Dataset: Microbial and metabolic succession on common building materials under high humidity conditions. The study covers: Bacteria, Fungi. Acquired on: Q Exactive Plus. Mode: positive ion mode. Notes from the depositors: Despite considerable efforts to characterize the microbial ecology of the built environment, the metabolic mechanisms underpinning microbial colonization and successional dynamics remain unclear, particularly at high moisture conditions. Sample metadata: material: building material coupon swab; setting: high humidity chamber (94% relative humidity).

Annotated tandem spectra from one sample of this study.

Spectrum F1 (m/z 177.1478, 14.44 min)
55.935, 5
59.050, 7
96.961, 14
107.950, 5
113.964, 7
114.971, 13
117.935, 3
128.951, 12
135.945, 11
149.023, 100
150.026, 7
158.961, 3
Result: Unassigned.

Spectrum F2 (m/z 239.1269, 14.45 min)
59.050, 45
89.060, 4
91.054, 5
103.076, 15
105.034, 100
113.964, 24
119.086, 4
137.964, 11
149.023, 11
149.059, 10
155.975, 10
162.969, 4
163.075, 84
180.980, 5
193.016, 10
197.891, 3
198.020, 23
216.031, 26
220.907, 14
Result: Ion C13H19O4+, likely [M+H]+ of C13H18O4; structure open.
Peak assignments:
163.075 C10H11O2+ (C3H8O2 lost)
149.059 C9H9O2+ (C4H10O2 lost)
105.034 C7H5O+ (C6H14O3 lost)
103.076 C5H11O2+ (C8H8O2 lost)
91.054 C7H7+ (C6H12O4 lost)
59.050 C3H7O+ (C10H12O3 lost)
Structure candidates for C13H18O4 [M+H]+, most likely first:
2-[2-(2-methoxyethoxy)ethoxy]-1-phenylethanone, COCCOCCOCC(=O)c1ccccc1: 0.14
1-(2-hydroxypropoxy)propan-2-yl benzoate, CC(O)COCC(C)OC(=O)c1ccccc1: 0.09
something else: 0.77

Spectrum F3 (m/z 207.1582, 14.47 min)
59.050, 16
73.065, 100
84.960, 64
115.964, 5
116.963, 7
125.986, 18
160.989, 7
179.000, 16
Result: Ion C10H23O4+, likely [M+H]+ of C10H22O4; structure open.
Peak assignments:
73.065 C4H9O+ (C6H14O3 lost)
59.050 C3H7O+ (C7H16O3 lost)
Structure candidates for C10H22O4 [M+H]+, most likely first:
COCC(C)OCC(C)OCC(C)O: 0.29
2-[2-(2-methoxypropoxy)propoxy]propan-1-ol, COC(C)COC(C)COC(C)CO: 0.11
2-[1-(1-methoxypropan-2-yloxy)propan-2-yloxy]propan-1-ol, COCC(C)OCC(C)OC(C)CO: 0.04
1-[1-(2-methoxypropoxy)propan-2-yloxy]propan-2-ol, COC(C)COCC(C)OCC(C)O: 0.04
something else: 0.52

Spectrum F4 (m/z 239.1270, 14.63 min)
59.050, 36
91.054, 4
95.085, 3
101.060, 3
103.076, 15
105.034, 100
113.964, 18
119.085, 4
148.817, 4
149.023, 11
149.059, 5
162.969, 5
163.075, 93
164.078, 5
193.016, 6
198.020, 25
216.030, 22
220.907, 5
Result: Ion C13H19O4+, likely [M+H]+ of C13H18O4; structure open.
Peak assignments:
163.075 C10H11O2+ (C3H8O2 lost)
149.059 C9H9O2+ (C4H10O2 lost)
105.034 C7H5O+ (C6H14O3 lost)
103.076 C5H11O2+ (C8H8O2 lost)
59.050 C3H7O+ (C10H12O3 lost)
Structure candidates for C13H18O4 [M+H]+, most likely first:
2-[2-(2-methoxyethoxy)ethoxy]-1-phenylethanone, COCCOCCOCC(=O)c1ccccc1: 0.14
1-(2-hydroxypropoxy)propan-2-yl benzoate, CC(O)COCC(C)OC(=O)c1ccccc1: 0.09
something else: 0.77

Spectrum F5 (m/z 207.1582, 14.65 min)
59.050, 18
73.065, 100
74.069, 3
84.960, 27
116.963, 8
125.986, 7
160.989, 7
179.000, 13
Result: Ion C10H23O4+, likely [M+H]+ of C10H22O4; structure open. Class: Organooxygen compounds.
Peak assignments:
73.065 C4H9O+ (C6H14O3 lost)
59.050 C3H7O+ (C7H16O3 lost)
Structure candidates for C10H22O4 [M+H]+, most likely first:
COCC(C)OCC(C)OCC(C)O: 0.28
2-[2-(2-methoxypropoxy)propoxy]propan-1-ol, COC(C)COC(C)COC(C)CO: 0.11
2-[1-(1-methoxypropan-2-yloxy)propan-2-yloxy]propan-1-ol, COCC(C)OCC(C)OC(C)CO: 0.04
1-[1-(2-methoxypropoxy)propan-2-yloxy]propan-2-ol, COC(C)COCC(C)OCC(C)O: 0.04
something else: 0.53

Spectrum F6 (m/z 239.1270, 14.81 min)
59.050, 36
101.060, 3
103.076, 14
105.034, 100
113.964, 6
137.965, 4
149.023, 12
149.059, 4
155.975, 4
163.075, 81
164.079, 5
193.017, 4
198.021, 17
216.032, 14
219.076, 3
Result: Ion C13H19O4+, likely [M+H]+ of C13H18O4; structure open.
Peak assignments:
163.075 C10H11O2+ (C3H8O2 lost)
105.034 C7H5O+ (C6H14O3 lost)
103.076 C5H11O2+ (C8H8O2 lost)
59.050 C3H7O+ (C10H12O3 lost)
Structure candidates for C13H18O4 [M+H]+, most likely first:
2-[2-(2-methoxyethoxy)ethoxy]-1-phenylethanone, COCCOCCOCC(=O)c1ccccc1: 0.14
1-(2-hydroxypropoxy)propan-2-yl benzoate, CC(O)COCC(C)OC(=O)c1ccccc1: 0.09
something else: 0.77

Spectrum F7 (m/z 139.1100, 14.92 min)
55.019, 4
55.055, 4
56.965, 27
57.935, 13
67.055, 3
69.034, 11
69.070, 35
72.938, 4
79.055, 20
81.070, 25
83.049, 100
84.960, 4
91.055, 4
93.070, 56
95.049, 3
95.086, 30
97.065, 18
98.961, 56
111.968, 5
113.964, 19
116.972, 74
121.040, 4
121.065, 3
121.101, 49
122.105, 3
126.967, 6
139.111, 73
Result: Ion formula C9H15O+; adduct and structure open.
Peak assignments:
139.111 C9H15O+ precursor
121.101 C9H13+ (H2O lost)
97.065 C6H9O+ (C3H6 lost)
95.086 C7H11+ (C2H4O lost)
93.070 C7H9+ (C2H6O lost)
83.049 C5H7O+ (C4H8 lost)
81.070 C6H9+ (C3H6O lost)
79.055 C6H7+ (C3H8O lost)
69.070 C5H9+ (C4H6O lost)
69.034 C4H5O+ (C5H10 lost)
55.019 C3H3O+ (C6H12 lost)
Structure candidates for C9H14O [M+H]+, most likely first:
2,4-Nonadienal, CCCCC=CC=CC=O: 0.09
Isophorone, CC1=CC(=O)CC(C)(C)C1: 0.09
CC(C)C1C=CC(=O)CC1: 0.04
something else: 0.78

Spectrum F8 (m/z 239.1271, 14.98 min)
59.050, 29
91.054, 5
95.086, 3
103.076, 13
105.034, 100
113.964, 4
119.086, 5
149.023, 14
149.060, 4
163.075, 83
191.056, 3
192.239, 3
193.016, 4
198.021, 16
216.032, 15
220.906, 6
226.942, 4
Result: Ion C13H19O4+, likely [M+H]+ of C13H18O4; structure open.
Peak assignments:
163.075 C10H11O2+ (C3H8O2 lost)
149.060 C9H9O2+ (C4H10O2 lost)
119.086 C9H11+ (C4H8O4 lost)
105.034 C7H5O+ (C6H14O3 lost)
103.076 C5H11O2+ (C8H8O2 lost)
91.054 C7H7+ (C6H12O4 lost)
59.050 C3H7O+ (C10H12O3 lost)
Structure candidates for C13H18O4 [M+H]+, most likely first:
2-[2-(2-methoxyethoxy)ethoxy]-1-phenylethanone, COCCOCCOCC(=O)c1ccccc1: 0.14
1-(2-hydroxypropoxy)propan-2-yl benzoate, CC(O)COCC(C)OC(=O)c1ccccc1: 0.09
something else: 0.77
